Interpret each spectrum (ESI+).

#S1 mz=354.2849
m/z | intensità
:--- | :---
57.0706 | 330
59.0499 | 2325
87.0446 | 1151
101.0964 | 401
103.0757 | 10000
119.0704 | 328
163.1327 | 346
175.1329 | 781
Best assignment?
C17H40NO6+; most likely C17H36O6 as [M+NH4]+. No structure assigned. Eluted at 1117 s.
Possible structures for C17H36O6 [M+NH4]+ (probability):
  CCCCOCCOCCOCOCCOCCOCCCC (42%)
  something else (58%)
Fragment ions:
  59.0499 = C3H7O+
  87.0446 = C4H7O2+
  101.0964 = C6H13O+
  103.0757 = C5H11O2+
  175.1329 = C9H19O3+

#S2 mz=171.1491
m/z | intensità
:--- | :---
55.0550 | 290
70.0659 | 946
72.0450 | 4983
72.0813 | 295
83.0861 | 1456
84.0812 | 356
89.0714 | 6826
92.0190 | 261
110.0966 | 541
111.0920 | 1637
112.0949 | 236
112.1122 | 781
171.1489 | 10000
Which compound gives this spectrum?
C9H19N2O+; most likely C9H18N2O as [M+H]+. No structure assigned. Eluted at 1084 s.
Possible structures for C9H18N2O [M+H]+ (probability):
  3-Cyclohexyl-1,1-dimethylurea, CN(C)C(=O)NC1CCCCC1 (28%)
  something else (72%)
Fragment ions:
  55.0550 = C4H7+
  70.0659 = C4H8N+
  72.0450 = C3H6NO+ (C6H13N lost)
  72.0813 = C4H10N+ (C5H9NO lost)
  83.0861 = C6H11+ (C3H8N2O lost)
  84.0812 = C5H10N+ (C4H9NO lost)
  89.0714 = C3H9N2O+ (C6H10 lost)
  110.0966 = C7H12N+ (C2H7NO lost)
  111.0920 = C6H11N2+ (C3H8O lost)
  112.1122 = C7H14N+ (C2H5NO lost)
  171.1489 = precursor

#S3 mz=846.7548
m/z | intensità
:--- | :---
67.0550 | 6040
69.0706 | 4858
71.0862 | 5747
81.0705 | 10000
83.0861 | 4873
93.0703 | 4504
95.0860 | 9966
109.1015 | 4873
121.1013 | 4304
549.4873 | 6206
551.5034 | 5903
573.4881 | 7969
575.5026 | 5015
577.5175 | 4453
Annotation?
[M+NH4]+ of TG 50:3, C53H96O6 (rule-based lipid annotation). Eluted at 1108 s.
Fragment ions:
  67.0550 = C5H7+
  69.0706 = C5H9+
  71.0862 = C5H11+
  81.0705 = C6H9+
  83.0861 = C6H11+
  93.0703 = C7H9+
  95.0860 = C7H11+
  109.1015 = C8H13+
  121.1013 = C9H13+
  573.4881 = C37H65O4+

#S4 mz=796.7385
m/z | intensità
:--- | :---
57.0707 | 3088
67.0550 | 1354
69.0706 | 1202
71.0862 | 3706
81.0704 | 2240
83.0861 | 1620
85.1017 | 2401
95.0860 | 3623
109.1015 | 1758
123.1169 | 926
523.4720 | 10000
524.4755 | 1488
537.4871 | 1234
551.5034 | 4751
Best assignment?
triacylglycerol; TG 46:0; C49H94O6; [M+NH4]+. Sum composition; the individual chains are not resolved. Eluted at 1115 s.
Fragment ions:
  57.0707 = C4H9+
  67.0550 = C5H7+
  69.0706 = C5H9+
  71.0862 = C5H11+
  81.0704 = C6H9+
  83.0861 = C6H11+
  85.1017 = C6H13+
  95.0860 = C7H11+
  109.1015 = C8H13+
  123.1169 = C9H15+

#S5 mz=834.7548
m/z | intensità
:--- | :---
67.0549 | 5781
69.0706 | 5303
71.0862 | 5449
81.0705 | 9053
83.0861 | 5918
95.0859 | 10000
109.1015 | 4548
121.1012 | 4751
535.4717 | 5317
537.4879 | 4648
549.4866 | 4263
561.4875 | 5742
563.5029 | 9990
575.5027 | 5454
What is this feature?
Lipid: TG 49:2 (C52H96O6, [M+NH4]+). Sum composition; the individual chains are not resolved. Eluted at 1109 s.
Fragment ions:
  67.0549 = C5H7+
  69.0706 = C5H9+
  71.0862 = C5H11+
  81.0705 = C6H9+
  83.0861 = C6H11+
  95.0859 = C7H11+
  109.1015 = C8H13+
  121.1012 = C9H13+
  537.4879 = C34H65O4+

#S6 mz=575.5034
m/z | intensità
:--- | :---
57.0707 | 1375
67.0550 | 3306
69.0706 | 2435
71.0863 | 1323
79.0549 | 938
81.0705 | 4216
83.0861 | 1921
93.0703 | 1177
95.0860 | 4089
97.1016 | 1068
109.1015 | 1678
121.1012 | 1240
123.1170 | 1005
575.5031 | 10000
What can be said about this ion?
Ion formula C37H67O4+; adduct and structure open. Likely class: Glycerolipids. Eluted at 1093 s.
Fragment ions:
  57.0707 = C4H9+
  67.0550 = C5H7+
  69.0706 = C5H9+
  71.0863 = C5H11+
  79.0549 = C6H7+
  81.0705 = C6H9+
  83.0861 = C6H11+
  93.0703 = C7H9+
  95.0860 = C7H11+
  97.1016 = C7H13+
  109.1015 = C8H13+
  121.1012 = C9H13+
  123.1170 = C9H15+
  575.5031 = precursor

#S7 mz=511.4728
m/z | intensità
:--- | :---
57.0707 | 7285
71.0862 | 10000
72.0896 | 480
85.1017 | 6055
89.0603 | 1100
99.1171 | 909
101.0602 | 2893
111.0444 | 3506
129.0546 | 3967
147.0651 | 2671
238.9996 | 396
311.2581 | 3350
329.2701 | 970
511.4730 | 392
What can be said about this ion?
Ion formula C32H63O4+; adduct and structure open. Eluted at 1103 s.
Fragment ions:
  57.0707 = C4H9+
  71.0862 = C5H11+
  85.1017 = C6H13+
  99.1171 = C7H15+
  101.0602 = C5H9O2+
  111.0444 = C6H7O2+
  129.0546 = C6H9O3+
  147.0651 = C6H11O4+
  329.2701 = C19H37O4+
  511.4730 = precursor

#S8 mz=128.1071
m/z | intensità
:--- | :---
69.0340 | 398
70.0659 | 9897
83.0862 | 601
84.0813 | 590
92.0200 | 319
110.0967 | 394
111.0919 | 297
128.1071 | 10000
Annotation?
Ion formula C7H14NO+; adduct and structure open. Eluted at 1087 s.
Fragment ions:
  69.0340 = C4H5O+ (C3H9N lost)
  70.0659 = C4H8N+ (C3H6O lost)
  83.0862 = C6H11+ (CH3NO lost)
  84.0813 = C5H10N+ (C2H4O lost)
  128.1071 = precursor

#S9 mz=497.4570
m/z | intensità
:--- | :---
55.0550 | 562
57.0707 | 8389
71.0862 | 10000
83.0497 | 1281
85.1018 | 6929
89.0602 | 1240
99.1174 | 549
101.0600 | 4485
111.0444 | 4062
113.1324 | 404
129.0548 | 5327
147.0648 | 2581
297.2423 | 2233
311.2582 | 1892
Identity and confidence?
Ion formula C31H61O4+; adduct and structure open. Eluted at 1100 s.
Fragment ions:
  55.0550 = C4H7+
  57.0707 = C4H9+
  71.0862 = C5H11+
  83.0497 = C5H7O+
  85.1018 = C6H13+
  99.1174 = C7H15+
  101.0600 = C5H9O2+
  111.0444 = C6H7O2+
  113.1324 = C8H17+
  129.0548 = C6H9O3+
  147.0648 = C6H11O4+
  311.2582 = C19H35O3+

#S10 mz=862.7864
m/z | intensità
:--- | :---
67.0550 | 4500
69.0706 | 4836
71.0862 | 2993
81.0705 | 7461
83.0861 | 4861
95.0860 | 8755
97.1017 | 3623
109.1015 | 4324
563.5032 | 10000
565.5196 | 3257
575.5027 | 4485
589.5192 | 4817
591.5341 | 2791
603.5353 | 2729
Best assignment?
Lipid: TG 51:2 (C54H100O6, [M+NH4]+). Only the total of carbons and double bonds is known. Eluted at 1119 s.
Fragment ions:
  67.0550 = C5H7+
  69.0706 = C5H9+
  71.0862 = C5H11+
  81.0705 = C6H9+
  83.0861 = C6H11+
  95.0860 = C7H11+
  97.1017 = C7H13+
  109.1015 = C8H13+
  565.5196 = C36H69O4+
  589.5192 = C38H69O4+
  603.5353 = C39H71O4+

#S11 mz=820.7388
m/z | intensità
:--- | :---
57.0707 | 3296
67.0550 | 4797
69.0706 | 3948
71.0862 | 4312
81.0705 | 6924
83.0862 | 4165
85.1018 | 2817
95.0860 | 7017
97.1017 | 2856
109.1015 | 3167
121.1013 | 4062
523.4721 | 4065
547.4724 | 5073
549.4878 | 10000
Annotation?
triacylglycerol; TG 48:2; C51H94O6; [M+NH4]+. Sum composition; the individual chains are not resolved. Eluted at 1104 s.
Fragment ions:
  57.0707 = C4H9+
  67.0550 = C5H7+
  69.0706 = C5H9+
  71.0862 = C5H11+
  81.0705 = C6H9+
  83.0862 = C6H11+
  85.1018 = C6H13+
  95.0860 = C7H11+
  97.1017 = C7H13+
  109.1015 = C8H13+
  121.1013 = C9H13+
  547.4724 = C35H63O4+
  549.4878 = C35H65O4+

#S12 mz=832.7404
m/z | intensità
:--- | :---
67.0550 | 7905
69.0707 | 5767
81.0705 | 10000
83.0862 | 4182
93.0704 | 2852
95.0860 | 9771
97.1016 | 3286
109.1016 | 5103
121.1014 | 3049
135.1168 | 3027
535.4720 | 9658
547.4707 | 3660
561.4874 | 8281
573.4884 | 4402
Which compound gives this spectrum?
Lipid: TG 49:3 (C52H94O6, [M+NH4]+). Eluted at 1081 s.
Fragment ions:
  67.0550 = C5H7+
  69.0707 = C5H9+
  81.0705 = C6H9+
  83.0862 = C6H11+
  93.0704 = C7H9+
  95.0860 = C7H11+
  97.1016 = C7H13+
  109.1016 = C8H13+
  121.1014 = C9H13+
  135.1168 = C10H15+
  573.4884 = C37H65O4+

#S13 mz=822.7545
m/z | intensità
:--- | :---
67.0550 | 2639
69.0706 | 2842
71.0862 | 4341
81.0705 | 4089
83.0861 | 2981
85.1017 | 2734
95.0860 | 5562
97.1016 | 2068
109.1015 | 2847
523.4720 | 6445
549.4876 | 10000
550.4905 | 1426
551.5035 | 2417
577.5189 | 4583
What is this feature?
[M+NH4]+ of TG 48:1, C51H96O6 (rule-based lipid annotation). Only the total of carbons and double bonds is known. Eluted at 1112 s.
Fragment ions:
  67.0550 = C5H7+
  69.0706 = C5H9+
  71.0862 = C5H11+
  81.0705 = C6H9+
  83.0861 = C6H11+
  85.1017 = C6H13+
  95.0860 = C7H11+
  97.1016 = C7H13+
  109.1015 = C8H13+
  551.5035 = C35H67O4+

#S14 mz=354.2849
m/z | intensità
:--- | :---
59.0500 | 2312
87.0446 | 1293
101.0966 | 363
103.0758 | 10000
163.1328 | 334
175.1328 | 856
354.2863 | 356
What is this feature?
C17H40NO6+; most likely C17H36O6 as [M+NH4]+. No structure assigned. Eluted at 1104 s.
Possible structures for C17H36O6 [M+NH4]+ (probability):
  CCCCOCCOCCOCOCCOCCOCCCC (42%)
  something else (58%)
Fragment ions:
  59.0500 = C3H7O+
  87.0446 = C4H7O2+
  103.0758 = C5H11O2+
  175.1328 = C9H19O3+
  354.2863 = precursor

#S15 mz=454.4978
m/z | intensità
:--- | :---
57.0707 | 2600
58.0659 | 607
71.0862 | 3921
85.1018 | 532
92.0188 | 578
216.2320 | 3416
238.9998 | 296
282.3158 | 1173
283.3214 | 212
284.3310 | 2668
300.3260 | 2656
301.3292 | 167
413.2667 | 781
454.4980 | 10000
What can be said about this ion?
Ion formula C30H64NO+; adduct and structure open. Eluted at 1086 s.
Fragment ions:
  57.0707 = C4H9+
  58.0659 = C3H8N+
  71.0862 = C5H11+
  85.1018 = C6H13+
  216.2320 = C13H30NO+
  282.3158 = C19H40N+
  454.4980 = precursor

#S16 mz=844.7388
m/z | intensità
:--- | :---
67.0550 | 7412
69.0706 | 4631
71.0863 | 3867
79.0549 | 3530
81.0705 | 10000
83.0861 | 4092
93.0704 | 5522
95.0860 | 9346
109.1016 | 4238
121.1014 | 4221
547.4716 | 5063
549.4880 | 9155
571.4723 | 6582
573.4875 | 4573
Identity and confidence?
Level 3: TG 50:4 | C53H94O6 | [M+NH4]+. Eluted at 1081 s.
Fragment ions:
  67.0550 = C5H7+
  69.0706 = C5H9+
  71.0863 = C5H11+
  79.0549 = C6H7+
  81.0705 = C6H9+
  83.0861 = C6H11+
  93.0704 = C7H9+
  95.0860 = C7H11+
  109.1016 = C8H13+
  121.1014 = C9H13+
  549.4880 = C35H65O4+
  571.4723 = C37H63O4+

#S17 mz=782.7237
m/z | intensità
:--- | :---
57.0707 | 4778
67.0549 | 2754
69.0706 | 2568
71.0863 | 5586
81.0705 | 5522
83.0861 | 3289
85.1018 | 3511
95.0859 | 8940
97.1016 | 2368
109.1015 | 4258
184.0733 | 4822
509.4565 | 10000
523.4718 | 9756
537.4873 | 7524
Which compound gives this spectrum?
[M+NH4]+ of TG 45:0, C48H92O6 (rule-based lipid annotation). Eluted at 1097 s.
Fragment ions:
  57.0707 = C4H9+
  67.0549 = C5H7+
  69.0706 = C5H9+
  71.0863 = C5H11+
  81.0705 = C6H9+
  83.0861 = C6H11+
  85.1018 = C6H13+
  95.0859 = C7H11+
  97.1016 = C7H13+
  109.1015 = C8H13+
  509.4565 = C32H61O4+

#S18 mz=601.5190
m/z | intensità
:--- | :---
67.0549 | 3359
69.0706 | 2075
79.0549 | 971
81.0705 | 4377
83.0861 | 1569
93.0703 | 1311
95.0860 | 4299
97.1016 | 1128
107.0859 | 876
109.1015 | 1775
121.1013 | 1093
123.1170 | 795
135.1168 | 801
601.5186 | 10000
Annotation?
Ion formula C39H69O4+; adduct and structure open. Eluted at 1114 s.
Fragment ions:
  67.0549 = C5H7+
  69.0706 = C5H9+
  79.0549 = C6H7+
  81.0705 = C6H9+
  83.0861 = C6H11+
  93.0703 = C7H9+
  95.0860 = C7H11+
  97.1016 = C7H13+
  107.0859 = C8H11+
  109.1015 = C8H13+
  121.1013 = C9H13+
  123.1170 = C9H15+
  135.1168 = C10H15+
  601.5186 = precursor

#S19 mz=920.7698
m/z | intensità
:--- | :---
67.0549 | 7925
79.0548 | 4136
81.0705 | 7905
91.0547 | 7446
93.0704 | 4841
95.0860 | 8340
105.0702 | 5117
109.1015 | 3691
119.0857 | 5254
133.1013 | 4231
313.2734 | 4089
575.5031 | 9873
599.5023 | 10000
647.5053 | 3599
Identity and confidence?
Level 3: TG 56:8 | C59H98O6 | [M+NH4]+. Sum composition; the individual chains are not resolved. Eluted at 1086 s.
Fragment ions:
  67.0549 = C5H7+
  79.0548 = C6H7+
  81.0705 = C6H9+
  91.0547 = C7H7+
  93.0704 = C7H9+
  95.0860 = C7H11+
  105.0702 = C8H9+
  109.1015 = C8H13+
  119.0857 = C9H11+
  133.1013 = C10H13+
  647.5053 = C43H67O4+

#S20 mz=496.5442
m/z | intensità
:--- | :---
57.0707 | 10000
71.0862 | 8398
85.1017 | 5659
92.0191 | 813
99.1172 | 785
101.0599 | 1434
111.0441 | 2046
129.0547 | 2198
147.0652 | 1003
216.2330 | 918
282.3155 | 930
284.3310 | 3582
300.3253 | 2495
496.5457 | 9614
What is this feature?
Ion formula C33H70NO+; adduct and structure open. Eluted at 1121 s.
Fragment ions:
  57.0707 = C4H9+
  71.0862 = C5H11+
  85.1017 = C6H13+
  99.1172 = C7H15+
  216.2330 = C13H30NO+
  282.3155 = C19H40N+
  496.5457 = precursor

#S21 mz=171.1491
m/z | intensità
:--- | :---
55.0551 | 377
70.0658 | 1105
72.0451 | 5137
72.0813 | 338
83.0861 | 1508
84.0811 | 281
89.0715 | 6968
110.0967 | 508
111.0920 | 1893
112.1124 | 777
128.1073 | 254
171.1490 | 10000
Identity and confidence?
C9H19N2O+; most likely C9H18N2O as [M+H]+. No structure assigned. Eluted at 1106 s.
Possible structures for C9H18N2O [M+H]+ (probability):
  3-Cyclohexyl-1,1-dimethylurea, CN(C)C(=O)NC1CCCCC1 (28%)
  something else (72%)
Fragment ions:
  55.0551 = C4H7+
  70.0658 = C4H8N+
  72.0451 = C3H6NO+ (C6H13N lost)
  72.0813 = C4H10N+ (C5H9NO lost)
  83.0861 = C6H11+ (C3H8N2O lost)
  84.0811 = C5H10N+ (C4H9NO lost)
  89.0715 = C3H9N2O+ (C6H10 lost)
  110.0967 = C7H12N+ (C2H7NO lost)
  111.0920 = C6H11N2+ (C3H8O lost)
  112.1124 = C7H14N+ (C2H5NO lost)
  171.1490 = precursor

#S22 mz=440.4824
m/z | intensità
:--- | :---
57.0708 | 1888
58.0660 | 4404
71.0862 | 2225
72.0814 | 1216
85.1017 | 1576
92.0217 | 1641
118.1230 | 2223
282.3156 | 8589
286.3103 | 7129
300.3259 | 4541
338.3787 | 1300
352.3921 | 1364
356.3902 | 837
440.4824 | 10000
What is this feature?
Ion formula C29H62NO+; adduct and structure open. Eluted at 1094 s.
Fragment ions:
  57.0708 = C4H9+
  58.0660 = C3H8N+
  71.0862 = C5H11+
  72.0814 = C4H10N+
  85.1017 = C6H13+
  118.1230 = C6H16NO+
  282.3156 = C19H40N+
  338.3787 = C23H48N+
  356.3902 = C23H50NO+ (C6H12 lost)
  440.4824 = precursor

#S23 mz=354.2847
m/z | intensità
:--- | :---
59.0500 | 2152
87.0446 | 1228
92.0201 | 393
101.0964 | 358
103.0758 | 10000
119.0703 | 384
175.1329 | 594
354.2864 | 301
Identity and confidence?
C17H40NO6+; most likely C17H36O6 as [M+NH4]+. No structure assigned. Eluted at 1094 s.
Possible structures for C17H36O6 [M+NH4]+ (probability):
  CCCCOCCOCCOCOCCOCCOCCCC (42%)
  something else (58%)
Fragment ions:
  59.0500 = C3H7O+
  87.0446 = C4H7O2+
  103.0758 = C5H11O2+
  175.1329 = C9H19O3+
  354.2864 = precursor

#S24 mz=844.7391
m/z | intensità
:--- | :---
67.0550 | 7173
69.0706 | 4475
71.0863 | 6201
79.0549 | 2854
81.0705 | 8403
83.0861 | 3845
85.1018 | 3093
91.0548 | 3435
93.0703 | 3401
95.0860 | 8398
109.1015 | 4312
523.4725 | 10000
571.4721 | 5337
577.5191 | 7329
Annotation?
Lipid: TG 50:4 (C53H94O6, [M+NH4]+). Sum composition; the individual chains are not resolved. Eluted at 1089 s.
Fragment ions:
  67.0550 = C5H7+
  69.0706 = C5H9+
  71.0863 = C5H11+
  79.0549 = C6H7+
  81.0705 = C6H9+
  83.0861 = C6H11+
  85.1018 = C6H13+
  91.0548 = C7H7+
  93.0703 = C7H9+
  95.0860 = C7H11+
  109.1015 = C8H13+
  523.4725 = C33H63O4+
  577.5191 = C37H69O4+

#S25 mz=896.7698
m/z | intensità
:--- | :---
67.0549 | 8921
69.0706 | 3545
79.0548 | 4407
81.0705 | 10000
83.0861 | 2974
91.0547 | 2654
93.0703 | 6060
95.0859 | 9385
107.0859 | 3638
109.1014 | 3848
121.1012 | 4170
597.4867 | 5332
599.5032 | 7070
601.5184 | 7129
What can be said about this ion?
Lipid: TG 54:6 (C57H98O6, [M+NH4]+). Eluted at 1084 s.
Fragment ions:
  67.0549 = C5H7+
  69.0706 = C5H9+
  79.0548 = C6H7+
  81.0705 = C6H9+
  83.0861 = C6H11+
  91.0547 = C7H7+
  93.0703 = C7H9+
  95.0859 = C7H11+
  107.0859 = C8H11+
  109.1014 = C8H13+
  121.1012 = C9H13+

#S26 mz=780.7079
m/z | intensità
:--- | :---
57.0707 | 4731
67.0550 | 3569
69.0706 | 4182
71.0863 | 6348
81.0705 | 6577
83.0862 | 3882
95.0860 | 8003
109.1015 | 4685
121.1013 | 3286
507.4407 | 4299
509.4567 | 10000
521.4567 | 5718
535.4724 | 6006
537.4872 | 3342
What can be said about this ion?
triacylglycerol; TG 45:1; C48H90O6; [M+NH4]+. Eluted at 1088 s.
Fragment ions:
  57.0707 = C4H9+
  67.0550 = C5H7+
  69.0706 = C5H9+
  71.0863 = C5H11+
  81.0705 = C6H9+
  83.0862 = C6H11+
  95.0860 = C7H11+
  109.1015 = C8H13+
  121.1013 = C9H13+
  509.4567 = C32H61O4+
  521.4567 = C33H61O4+
  535.4724 = C34H63O4+

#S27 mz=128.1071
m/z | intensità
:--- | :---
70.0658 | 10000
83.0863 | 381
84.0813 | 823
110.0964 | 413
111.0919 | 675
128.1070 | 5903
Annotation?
Ion formula C7H14NO+; adduct and structure open. Eluted at 1098 s.
Fragment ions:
  70.0658 = C4H8N+ (C3H6O lost)
  84.0813 = C5H10N+ (C2H4O lost)
  110.0964 = C7H12N+ (H2O lost)
  128.1070 = precursor

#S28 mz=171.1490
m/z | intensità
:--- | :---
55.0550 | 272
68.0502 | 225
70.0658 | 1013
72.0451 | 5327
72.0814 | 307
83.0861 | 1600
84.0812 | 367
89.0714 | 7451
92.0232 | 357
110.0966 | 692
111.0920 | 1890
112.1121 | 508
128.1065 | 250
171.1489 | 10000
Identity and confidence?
C9H19N2O+; most likely C9H18N2O as [M+H]+. No structure assigned. Eluted at 1122 s.
Possible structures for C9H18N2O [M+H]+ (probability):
  3-Cyclohexyl-1,1-dimethylurea, CN(C)C(=O)NC1CCCCC1 (28%)
  something else (72%)
Fragment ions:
  70.0658 = C4H8N+
  72.0451 = C3H6NO+ (C6H13N lost)
  72.0814 = C4H10N+ (C5H9NO lost)
  83.0861 = C6H11+ (C3H8N2O lost)
  84.0812 = C5H10N+ (C4H9NO lost)
  89.0714 = C3H9N2O+ (C6H10 lost)
  110.0966 = C7H12N+ (C2H7NO lost)
  111.0920 = C6H11N2+ (C3H8O lost)
  112.1121 = C7H14N+ (C2H5NO lost)
  171.1489 = precursor

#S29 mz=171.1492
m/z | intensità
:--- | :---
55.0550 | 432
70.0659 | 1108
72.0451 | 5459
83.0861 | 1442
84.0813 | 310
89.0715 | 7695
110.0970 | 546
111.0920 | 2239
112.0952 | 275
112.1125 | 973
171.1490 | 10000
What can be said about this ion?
C9H19N2O+; most likely C9H18N2O as [M+H]+. No structure assigned. Eluted at 1093 s.
Possible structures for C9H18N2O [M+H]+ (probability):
  3-Cyclohexyl-1,1-dimethylurea, CN(C)C(=O)NC1CCCCC1 (28%)
  something else (72%)
Fragment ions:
  55.0550 = C4H7+
  70.0659 = C4H8N+
  72.0451 = C3H6NO+ (C6H13N lost)
  83.0861 = C6H11+ (C3H8N2O lost)
  84.0813 = C5H10N+ (C4H9NO lost)
  89.0715 = C3H9N2O+ (C6H10 lost)
  110.0970 = C7H12N+ (C2H7NO lost)
  111.0920 = C6H11N2+ (C3H8O lost)
  112.1125 = C7H14N+ (C2H5NO lost)
  171.1490 = precursor

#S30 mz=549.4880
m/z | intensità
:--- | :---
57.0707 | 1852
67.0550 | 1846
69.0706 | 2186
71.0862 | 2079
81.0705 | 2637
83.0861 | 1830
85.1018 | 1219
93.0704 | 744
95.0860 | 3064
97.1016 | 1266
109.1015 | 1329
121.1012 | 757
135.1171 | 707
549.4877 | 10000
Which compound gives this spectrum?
Ion formula C35H65O4+; adduct and structure open. Eluted at 1113 s.
Fragment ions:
  57.0707 = C4H9+
  67.0550 = C5H7+
  69.0706 = C5H9+
  71.0862 = C5H11+
  81.0705 = C6H9+
  83.0861 = C6H11+
  85.1018 = C6H13+
  93.0704 = C7H9+
  95.0860 = C7H11+
  97.1016 = C7H13+
  109.1015 = C8H13+
  121.1012 = C9H13+
  135.1171 = C10H15+
  549.4877 = precursor

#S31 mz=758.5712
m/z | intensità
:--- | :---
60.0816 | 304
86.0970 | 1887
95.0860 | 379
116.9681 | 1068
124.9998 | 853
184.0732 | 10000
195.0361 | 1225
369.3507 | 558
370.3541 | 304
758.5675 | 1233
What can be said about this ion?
[M+H]+ of PC 34:2, C42H80NO8P (rule-based lipid annotation). Only the total of carbons and double bonds is known. Eluted at 1080 s.
Fragment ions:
  86.0970 = C5H12N+
  124.9998 = C2H6O4P+
  184.0732 = C5H15NO4P+
  758.5675 = precursor

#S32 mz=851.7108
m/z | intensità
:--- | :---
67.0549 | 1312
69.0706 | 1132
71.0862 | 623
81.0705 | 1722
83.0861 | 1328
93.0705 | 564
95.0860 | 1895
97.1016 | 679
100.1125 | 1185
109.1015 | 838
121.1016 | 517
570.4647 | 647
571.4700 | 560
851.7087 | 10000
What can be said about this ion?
C53H96NaO6+; most likely C53H96O6 as [M+Na]+. No structure assigned. Likely class: Glycerolipids. Eluted at 1091 s.
Fragment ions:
  67.0549 = C5H7+
  69.0706 = C5H9+
  71.0862 = C5H11+
  81.0705 = C6H9+
  83.0861 = C6H11+
  93.0705 = C7H9+
  95.0860 = C7H11+
  97.1016 = C7H13+
  109.1015 = C8H13+
  121.1016 = C9H13+
  571.4700 = C35H64NaO4+
  851.7087 = precursor

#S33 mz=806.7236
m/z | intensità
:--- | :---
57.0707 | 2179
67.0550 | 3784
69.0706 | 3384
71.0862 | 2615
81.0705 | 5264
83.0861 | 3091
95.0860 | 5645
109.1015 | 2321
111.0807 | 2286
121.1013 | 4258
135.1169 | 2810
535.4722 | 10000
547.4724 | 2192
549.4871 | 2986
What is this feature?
Lipid: TG 47:2 (C50H92O6, [M+NH4]+). Eluted at 1089 s.
Fragment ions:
  57.0707 = C4H9+
  67.0550 = C5H7+
  69.0706 = C5H9+
  71.0862 = C5H11+
  81.0705 = C6H9+
  83.0861 = C6H11+
  95.0860 = C7H11+
  109.1015 = C8H13+
  111.0807 = C7H11O+
  121.1013 = C9H13+
  135.1169 = C10H15+
  535.4722 = C34H63O4+
  547.4724 = C35H63O4+

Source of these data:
Sample origin: Homo sapiens
MS platform: Q-Exactive MS
Study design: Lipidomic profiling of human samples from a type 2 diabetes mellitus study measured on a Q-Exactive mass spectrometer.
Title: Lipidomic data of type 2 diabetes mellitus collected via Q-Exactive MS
